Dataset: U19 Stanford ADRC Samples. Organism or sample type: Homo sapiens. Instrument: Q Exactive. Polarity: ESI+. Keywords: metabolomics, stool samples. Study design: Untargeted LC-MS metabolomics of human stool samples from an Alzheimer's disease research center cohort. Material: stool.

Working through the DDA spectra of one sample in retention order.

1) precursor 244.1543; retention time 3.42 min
strong (>30%): 95.0856 [C7H11+] 109.1014 [C8H13+] 155.1068 [C9H15O2+ loss of C3H7NO2] 169.0861 [C9H13O3+ loss of C3H9NO] 198.0918 200.1076
medium (5-30%): 109.0650 [C7H9O+] 191.1069 [C12H15O2+ loss of 2 H2O + NH3] 209.1176 [C12H17O3+ loss of H2O + NH3] 227.1278 [C12H19O4+ loss of NH3]
Interpretation: Ion formula C12H22NO4+; adduct and structure open. Estimated probability 1.00.

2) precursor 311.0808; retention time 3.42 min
strong (>30%): 108.0445 [C6H6NO+] 156.0115 [C6H6NO2S+] 156.0768 [C6H10N3O2+] 311.0809 [C12H15N4O4S+ precursor]
medium (5-30%): 92.0495 [C6H6N+] 155.0691 218.0231 [C6H8N3O4S+ loss of C6H7N] 245.1034 [C12H13N4O2+ loss of H2O2S]
weak (<5%): 157.0150 157.0800
Interpretation: C12H14N4O4S, seen as [M+H]+. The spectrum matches Sulfadimethoxine, COc1cc(NS(=O)(=O)c2ccc(N)cc2)nc(OC)n1 (MSI level 2). The isomer Sulfadoxine (COc1ncnc(NS(=O)(=O)c2ccc(N)cc2)c1OC) fits about as well.

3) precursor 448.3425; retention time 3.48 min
strong (>30%): 430.3320 [C27H44NO3+ loss of H2O] 431.3349
medium (5-30%): 95.0492 [C6H7O+] 107.0855 [C8H11+] 125.0964 [C8H13O+] 128.0707 [C6H10NO2+] 153.0911 [C9H13O2+] 180.1021 [C10H14NO2+] 227.1284 [C12H19O4+] 245.1386
Interpretation: Ion formula C27H46NO4+; adduct and structure open. Estimated probability 0.90.

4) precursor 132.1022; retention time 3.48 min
strong (>30%): 86.0965 [C5H12N+ loss of CH2O2]
medium (5-30%): 62.9295 87.0999 121.9663
weak (<5%): 64.9277 69.0702 103.9557 105.0699 123.9647 132.1021 [C6H14NO2+ precursor]
Interpretation: Likely formula C6H13NO2 ([M+H]+, ion C6H14NO2+). Estimated probability 1.00.
Chance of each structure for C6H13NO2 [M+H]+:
Leucine, CC(C)CC(N)C(=O)O: 0.34
Isoleucine, CCC(C)C(N)C(=O)O: 0.13
not listed: 0.53

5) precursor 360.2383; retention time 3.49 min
strong (>30%): 71.0494 [C4H7O+] 99.0442 [C5H7O2+] 107.0857 [C8H11+] 123.0807 [C8H11O+] 125.0963 [C8H13O+] 133.1015 [C10H13+] 163.0755 [C10H11O2+] 209.1539 [C13H21O2+] 291.1954 307.1909 [C18H27O4+ loss of 2 H2O + NH3]
Interpretation: Likely formula C18H30O6 ([M+NH4]+, ion C18H34NO6+). Estimated probability 0.96.

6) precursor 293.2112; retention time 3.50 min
strong (>30%): 71.0495 [C4H7O+] 105.0701 [C8H9+] 107.0857 [C8H11+] 123.0806 [C8H11O+] 125.0964 [C8H13O+] 127.1120 [C8H15O+] 168.1021 171.1381 [C10H19O2+] 175.1483 [C13H19+] 193.1593 [C13H21O+]
Interpretation: Ion formula C18H29O3+; adduct and structure open. Estimated probability 1.00.

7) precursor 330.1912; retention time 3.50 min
strong (>30%): 127.0756 [C7H11O2+] 149.0600 [C9H9O2+] 169.0861 [C9H13O3+] 313.1648 [C16H25O6+ loss of NH3]
medium (5-30%): 123.0807 [C8H11O+] 125.0963 [C8H13O+] 141.0915 [C8H13O2+] 173.0811 [C8H13O4+] 209.1175 [C12H17O3+] 267.1598 [C15H23O4+ loss of CH5NO2]
Interpretation: Likely formula C16H24O6 ([M+NH4]+, ion C16H28NO6+). Estimated probability 0.89.

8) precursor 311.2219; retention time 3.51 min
strong (>30%): 105.0700 [C8H9+] 107.0857 [C8H11+] 125.0963 [C8H13O+] 127.1120 [C8H15O+] 155.1068 [C9H15O2+] 156.0115 156.0768 175.1484 [C13H19+] 193.1591 [C13H21O+] 211.1695 [C13H23O2+]
Interpretation: Ion formula C18H31O4+; adduct and structure open. Estimated probability 1.00.

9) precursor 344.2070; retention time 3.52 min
strong (>30%): 107.0857 [C8H11+] 123.0807 [C8H11O+] 152.0344 [C7H6NO3+] 183.1019 [C10H15O3+] 267.1593 [C15H23O4+ loss of C2H7NO2] 291.1591 [C17H23O4+ loss of 2 H2O + NH3] 291.1955 309.1697 [C17H25O5+ loss of H2O + NH3] 311.2218 327.1806 [C17H27O6+ loss of NH3]
Interpretation: Ion formula C17H30NO6+; adduct and structure open. Estimated probability 0.96.

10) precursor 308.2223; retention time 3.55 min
strong (>30%): 308.2222 [C18H30NO3+ precursor]
medium (5-30%): 99.0441 [C5H7O2+] 123.0806 [C8H11O+] 125.0964 [C8H13O+] 134.0967 [C9H12N+] 290.2116 [C18H28NO2+ loss of H2O]
weak (<5%): 109.0650 [C7H9O+] 163.1119 [C11H15O+] 291.1965 [C18H27O3+ loss of NH3] 291.2125
Interpretation: Ion formula C18H30NO3+; adduct and structure open. Estimated probability 1.00.

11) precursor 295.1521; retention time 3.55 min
strong (>30%): 209.1175 [C12H17O3+ loss of C2H7NaO2] 295.1519 [C14H24NaO5+ precursor]
medium (5-30%): 121.1014 [C9H13+] 125.0600 [C7H9O2+] 127.1120 [C8H15O+] 163.1119 [C11H15O+] 168.1021 169.1054 191.1070 [C12H15O2+] 210.1209
Interpretation: Ion formula C14H24NaO5+; adduct and structure open. This ion alone may not settle the call. Estimated probability 0.94.

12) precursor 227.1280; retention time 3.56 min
strong (>30%): 135.1171 [C10H15+ loss of C2H4O4] 145.1014 [C11H13+ loss of CH6O4] 163.1118 [C11H15O+ loss of CH2O2 + H2O] 227.1279 [C12H19O4+ precursor]
medium (5-30%): 93.0700 [C7H9+] 95.0856 [C7H11+] 107.0856 [C8H11+] 121.1014 [C9H13+] 164.1152 181.1225 [C11H17O2+ loss of CH2O2]
Interpretation: Ion formula C12H19O4+; adduct and structure open. Estimated probability 1.00.
